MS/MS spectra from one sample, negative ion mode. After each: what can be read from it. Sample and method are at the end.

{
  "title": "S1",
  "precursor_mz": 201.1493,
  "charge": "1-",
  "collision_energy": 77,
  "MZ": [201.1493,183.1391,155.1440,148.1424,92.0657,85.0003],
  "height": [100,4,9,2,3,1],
  "assignment": ["C11H21O3- (precursor)","C11H19O2-","C10H19O-","","",""]
}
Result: The ion is C11H21O3-. (p = 1.00). It comes off at 4.5 min.

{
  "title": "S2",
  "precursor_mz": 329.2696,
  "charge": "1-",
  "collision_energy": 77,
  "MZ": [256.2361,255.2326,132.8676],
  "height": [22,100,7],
  "assignment": ["","C16H31O2-",""]
}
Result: The ion is C19H37O4-. (p = 1.00). It comes off at 3.9 min.

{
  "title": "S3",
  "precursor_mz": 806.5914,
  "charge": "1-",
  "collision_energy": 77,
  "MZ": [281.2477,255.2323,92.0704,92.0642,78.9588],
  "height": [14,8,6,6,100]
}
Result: No annotation. It comes off at 4.6 min.

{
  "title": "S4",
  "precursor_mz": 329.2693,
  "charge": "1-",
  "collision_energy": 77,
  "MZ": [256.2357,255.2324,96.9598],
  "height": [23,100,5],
  "assignment": ["","C16H31O2-",""]
}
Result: The ion is C19H37O4-. (p = 1.00). It comes off at 3.3 min.

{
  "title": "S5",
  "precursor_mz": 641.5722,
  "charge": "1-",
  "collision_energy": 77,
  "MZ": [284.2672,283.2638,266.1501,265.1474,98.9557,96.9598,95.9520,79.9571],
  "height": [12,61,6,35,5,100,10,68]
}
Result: No annotation. It comes off at 3.2 min.

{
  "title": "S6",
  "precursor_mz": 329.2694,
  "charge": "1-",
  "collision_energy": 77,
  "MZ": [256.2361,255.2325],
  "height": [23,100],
  "assignment": ["","C16H31O2-"]
}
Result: The ion is C19H37O4-. (p = 1.00). It comes off at 3.7 min.

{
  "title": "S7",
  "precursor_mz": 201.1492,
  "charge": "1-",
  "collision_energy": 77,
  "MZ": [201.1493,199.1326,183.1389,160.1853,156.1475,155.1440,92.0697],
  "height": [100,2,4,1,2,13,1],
  "assignment": ["C11H21O3- (precursor)","","C11H19O2-","","","C10H19O-",""]
}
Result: The ion is C11H21O3-. (p = 1.00). It comes off at 4.3 min.

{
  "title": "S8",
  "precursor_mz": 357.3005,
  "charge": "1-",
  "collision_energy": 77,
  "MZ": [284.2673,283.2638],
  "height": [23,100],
  "assignment": ["","C18H35O2-"]
}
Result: The ion is C21H41O4-. (p = 1.00). It comes off at 3.6 min.

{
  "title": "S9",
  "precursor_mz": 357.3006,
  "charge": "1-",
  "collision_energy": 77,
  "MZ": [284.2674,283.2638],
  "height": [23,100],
  "assignment": ["","C18H35O2-"]
}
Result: The ion is C21H41O4-. (p = 1.00). It comes off at 3.2 min.

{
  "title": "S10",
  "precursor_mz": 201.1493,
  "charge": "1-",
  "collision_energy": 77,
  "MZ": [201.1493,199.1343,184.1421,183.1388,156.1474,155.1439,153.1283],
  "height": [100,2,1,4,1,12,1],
  "assignment": ["C11H21O3- (precursor)","","","C11H19O2-","","C10H19O-","C10H17O-"]
}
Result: The ion is C11H21O3-. (p = 1.00). It comes off at 4.3 min.

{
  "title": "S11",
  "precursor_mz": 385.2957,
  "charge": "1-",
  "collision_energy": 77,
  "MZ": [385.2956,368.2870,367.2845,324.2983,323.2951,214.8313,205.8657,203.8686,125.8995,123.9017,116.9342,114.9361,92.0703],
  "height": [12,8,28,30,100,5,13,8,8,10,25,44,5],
  "assignment": ["C22H41O5- (precursor)","","C22H39O4-","","C21H39O2-","","","","","","","",""]
}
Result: The ion is C22H41O5-. Another ion of the same compound would help confirm this. (p = 0.93). It comes off at 4.0 min.

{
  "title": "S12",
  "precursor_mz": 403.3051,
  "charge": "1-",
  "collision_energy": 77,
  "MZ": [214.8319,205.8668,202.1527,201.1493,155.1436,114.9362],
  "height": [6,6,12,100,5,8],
  "assignment": ["","","","C11H21O3-","C10H19O-",""]
}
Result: The ion is C22H43O6-. (p = 0.99). It comes off at 4.3 min.

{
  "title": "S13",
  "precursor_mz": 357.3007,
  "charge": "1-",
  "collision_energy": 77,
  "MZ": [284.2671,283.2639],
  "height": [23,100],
  "assignment": ["","C18H35O2-"]
}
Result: The ion is C21H41O4-. (p = 1.00). It comes off at 3.8 min.

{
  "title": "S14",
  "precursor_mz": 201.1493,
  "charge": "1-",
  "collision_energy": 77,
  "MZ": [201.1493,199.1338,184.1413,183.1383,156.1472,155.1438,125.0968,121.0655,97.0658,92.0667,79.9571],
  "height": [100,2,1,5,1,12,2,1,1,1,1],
  "assignment": ["C11H21O3- (precursor)","","","C11H19O2-","","C10H19O-","C8H13O-","C8H9O-","C6H9O-","",""]
}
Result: The ion is C11H21O3-. (p = 1.00). It comes off at 3.9 min.

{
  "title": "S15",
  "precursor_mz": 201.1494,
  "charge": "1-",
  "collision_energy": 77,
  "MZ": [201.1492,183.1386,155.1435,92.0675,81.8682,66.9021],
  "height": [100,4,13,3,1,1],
  "assignment": ["C11H21O3- (precursor)","C11H19O2-","C10H19O-","","",""]
}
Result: The ion is C11H21O3-. (p = 1.00). It comes off at 4.7 min.

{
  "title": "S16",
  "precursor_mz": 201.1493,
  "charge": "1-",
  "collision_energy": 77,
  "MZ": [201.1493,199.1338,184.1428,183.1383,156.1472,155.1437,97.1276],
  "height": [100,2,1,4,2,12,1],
  "assignment": ["C11H21O3- (precursor)","","","C11H19O2-","","C10H19O-",""]
}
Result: The ion is C11H21O3-. (p = 1.00). It comes off at 3.9 min.

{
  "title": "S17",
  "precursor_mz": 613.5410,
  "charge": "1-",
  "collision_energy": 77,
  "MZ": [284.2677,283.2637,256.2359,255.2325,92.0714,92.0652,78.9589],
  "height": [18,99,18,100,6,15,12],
  "assignment": ["","C18H35O2-","","C16H31O2-","","",""]
}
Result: The ion is C37H73O6-. (p = 0.97). It comes off at 3.5 min.

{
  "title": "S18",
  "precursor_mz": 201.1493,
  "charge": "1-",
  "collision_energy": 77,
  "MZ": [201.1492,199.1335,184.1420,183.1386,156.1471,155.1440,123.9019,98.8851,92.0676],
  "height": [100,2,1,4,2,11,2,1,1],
  "assignment": ["C11H21O3- (precursor)","","","C11H19O2-","","C10H19O-","","",""]
}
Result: The ion is C11H21O3-. (p = 1.00). It comes off at 3.9 min.

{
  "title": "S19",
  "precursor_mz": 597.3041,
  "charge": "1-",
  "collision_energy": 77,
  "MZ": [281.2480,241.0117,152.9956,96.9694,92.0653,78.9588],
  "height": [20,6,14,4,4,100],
  "assignment": ["C18H33O2-","C6H10O8P-","C3H6O5P-","H2O4P-","","O3P-"]
}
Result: [M-H]- of LPI 18:1, C27H51O12P (rule-based lipid annotation). Double-bond position and branching are not determined. It comes off at 3.7 min.

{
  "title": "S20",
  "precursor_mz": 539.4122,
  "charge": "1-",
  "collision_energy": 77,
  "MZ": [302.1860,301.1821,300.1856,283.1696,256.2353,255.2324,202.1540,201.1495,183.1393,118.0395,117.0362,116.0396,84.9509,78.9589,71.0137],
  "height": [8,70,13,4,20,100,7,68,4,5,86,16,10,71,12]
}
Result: Unassigned. It comes off at 4.0 min.

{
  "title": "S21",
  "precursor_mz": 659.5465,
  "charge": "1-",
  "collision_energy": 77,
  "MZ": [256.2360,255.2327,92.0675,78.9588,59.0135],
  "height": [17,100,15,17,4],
  "assignment": ["","C16H31O2-","","","C2H3O2-"]
}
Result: The ion is C38H75O8-. (p = 0.93). It comes off at 3.6 min.

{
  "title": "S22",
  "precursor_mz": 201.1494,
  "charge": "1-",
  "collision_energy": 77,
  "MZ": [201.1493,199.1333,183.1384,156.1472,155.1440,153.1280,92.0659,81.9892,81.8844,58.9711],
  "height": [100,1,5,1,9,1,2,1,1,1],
  "assignment": ["C11H21O3- (precursor)","","C11H19O2-","","C10H19O-","C10H17O-","","","",""]
}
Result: The ion is C11H21O3-. (p = 1.00). It comes off at 4.7 min.

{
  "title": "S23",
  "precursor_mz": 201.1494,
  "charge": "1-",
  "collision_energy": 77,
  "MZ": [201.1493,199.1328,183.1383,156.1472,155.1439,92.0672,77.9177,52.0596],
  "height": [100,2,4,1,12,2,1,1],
  "assignment": ["C11H21O3- (precursor)","","C11H19O2-","","C10H19O-","","",""]
}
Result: The ion is C11H21O3-. (p = 1.00). It comes off at 4.9 min.

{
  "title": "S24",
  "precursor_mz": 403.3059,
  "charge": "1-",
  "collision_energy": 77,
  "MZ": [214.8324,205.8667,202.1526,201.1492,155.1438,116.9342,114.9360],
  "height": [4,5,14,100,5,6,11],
  "assignment": ["","","","C11H21O3-","C10H19O-","",""]
}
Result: The ion is C22H43O6-. (p = 0.99). It comes off at 4.3 min.

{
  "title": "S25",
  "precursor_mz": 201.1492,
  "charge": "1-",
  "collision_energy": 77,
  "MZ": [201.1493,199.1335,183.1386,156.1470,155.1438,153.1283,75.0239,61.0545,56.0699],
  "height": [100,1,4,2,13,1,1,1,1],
  "assignment": ["C11H21O3- (precursor)","","C11H19O2-","","C10H19O-","C10H17O-","","",""]
}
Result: The ion is C11H21O3-. (p = 1.00). It comes off at 4.3 min.

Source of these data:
Mass spectrometer: Thermo Q Exactive Orbitrap
Method: MS/MS negative mode
Run type: pooled QC
Sample metadata: material: Cultured cells; chromatography: HILIC; SeQuant ZIC-pHILIC (150 x 4.2 mm, 5 um)
Title: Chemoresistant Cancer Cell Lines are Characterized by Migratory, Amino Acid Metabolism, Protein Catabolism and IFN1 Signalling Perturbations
